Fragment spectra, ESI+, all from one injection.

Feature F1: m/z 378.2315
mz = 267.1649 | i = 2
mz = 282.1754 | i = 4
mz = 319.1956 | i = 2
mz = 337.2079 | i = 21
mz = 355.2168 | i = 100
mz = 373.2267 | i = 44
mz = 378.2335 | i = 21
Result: Not annotated. Observed at 7.0 min.

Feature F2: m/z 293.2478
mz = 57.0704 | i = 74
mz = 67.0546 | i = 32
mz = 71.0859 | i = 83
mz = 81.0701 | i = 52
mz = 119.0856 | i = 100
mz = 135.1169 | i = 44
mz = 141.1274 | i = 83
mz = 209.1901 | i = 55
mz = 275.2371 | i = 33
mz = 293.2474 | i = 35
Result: Ion formula C19H33O2+; adduct and structure open. Observed at 7.1 min.
Fragment ions: 57.0704 C4H9+; 67.0546 C5H7+; 71.0859 C5H11+; 81.0701 C6H9+; 119.0856 C9H11+; 135.1169 C10H15+; 141.1274 C9H17O+; 209.1901 C14H25O+; 275.2371 C19H31O+; 293.2474 precursor

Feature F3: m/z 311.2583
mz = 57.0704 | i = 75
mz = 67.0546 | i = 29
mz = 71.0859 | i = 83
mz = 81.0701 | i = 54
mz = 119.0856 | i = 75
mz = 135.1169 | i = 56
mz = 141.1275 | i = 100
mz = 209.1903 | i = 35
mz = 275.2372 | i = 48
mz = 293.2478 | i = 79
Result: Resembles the [M+H-H2O]+ spectrum of 8-hydroxy-8-(3-octyloxiran-2-yl)octanoic acid (CCCCCCCCC1OC1C(O)CCCCCCC(=O)O, m/z 297.2424); the precursor differs by +CH2. (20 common, 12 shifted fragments) Ion formula C19H35O3+. Treat the relationship as a lead only. Observed at 7.1 min.
Fragment ions: 57.0704 C4H9+; 67.0546 C5H7+; 71.0859 C5H11+; 81.0701 C6H9+; 119.0856 C9H11+; 135.1169 C10H15+; 141.1275 C9H17O+; 275.2372 C19H31O+; 293.2478 C19H33O2+

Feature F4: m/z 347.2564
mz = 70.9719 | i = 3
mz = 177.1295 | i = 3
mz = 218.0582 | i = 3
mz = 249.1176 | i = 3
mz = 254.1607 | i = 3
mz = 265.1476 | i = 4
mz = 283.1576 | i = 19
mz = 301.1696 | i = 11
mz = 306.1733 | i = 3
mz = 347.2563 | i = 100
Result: No confident match or formula. Observed at 7.2 min.

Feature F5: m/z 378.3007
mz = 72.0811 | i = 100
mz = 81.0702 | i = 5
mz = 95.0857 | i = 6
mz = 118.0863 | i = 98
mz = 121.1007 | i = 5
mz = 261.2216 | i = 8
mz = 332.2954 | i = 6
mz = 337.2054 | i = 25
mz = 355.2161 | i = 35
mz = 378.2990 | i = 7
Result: Ion formula C23H40NO3+; adduct and structure open. Observed at 7.2 min.
Fragment ions: 72.0811 C4H10N+; 81.0702 C6H9+; 95.0857 C7H11+; 118.0863 C5H12NO2+; 121.1007 C9H13+; 261.2216 C18H29O+; 332.2954 C22H38NO+; 378.2990 precursor

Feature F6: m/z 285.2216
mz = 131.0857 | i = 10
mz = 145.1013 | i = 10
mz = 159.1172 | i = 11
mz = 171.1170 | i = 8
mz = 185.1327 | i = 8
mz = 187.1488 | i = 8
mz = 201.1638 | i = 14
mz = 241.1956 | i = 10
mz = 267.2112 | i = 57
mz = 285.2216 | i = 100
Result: Ion formula C20H29O+; adduct and structure open. Likely class: Fatty Acyls. Observed at 7.4 min.
Fragment ions: 131.0857 C10H11+; 145.1013 C11H13+; 159.1172 C12H15+; 171.1170 C13H15+; 185.1327 C14H17+; 187.1488 C14H19+; 201.1638 C15H21+; 241.1956 C18H25+; 267.2112 C20H27+; 285.2216 precursor

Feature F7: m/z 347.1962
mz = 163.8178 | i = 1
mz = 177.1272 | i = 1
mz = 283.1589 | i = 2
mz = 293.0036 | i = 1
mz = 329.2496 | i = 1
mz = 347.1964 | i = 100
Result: Not annotated. Observed at 7.4 min.

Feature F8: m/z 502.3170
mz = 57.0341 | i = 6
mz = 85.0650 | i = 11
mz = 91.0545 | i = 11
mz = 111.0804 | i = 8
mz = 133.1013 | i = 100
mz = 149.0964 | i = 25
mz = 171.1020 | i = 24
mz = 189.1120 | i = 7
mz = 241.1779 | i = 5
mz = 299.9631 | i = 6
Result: [M+NH4]+ of C29H40O6; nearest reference CCCc1ccc(C2OC(C(O)CO)C3OC(c4ccc(CCC)cc4)OC(CCC)C3O2)cc1, or a close isomer. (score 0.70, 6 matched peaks). Observed at 7.4 min.
Fragment ions: 85.0650 C5H9O+; 91.0545 C7H7+; 133.1013 C10H13+; 149.0964 C10H13O+; 171.1020 C9H15O3+; 189.1120 C9H17O4+

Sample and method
Study organism: Bacteria
Instrument: Q Exactive
Preparation in this study: Methanol extraction of cultures; C18 reversed-phase UHPLC, Thermo Q Exactive, positive polarity data-dependent LC-MS/MS.
Strain: JB182
Project: Cheese culture extracts 20190516
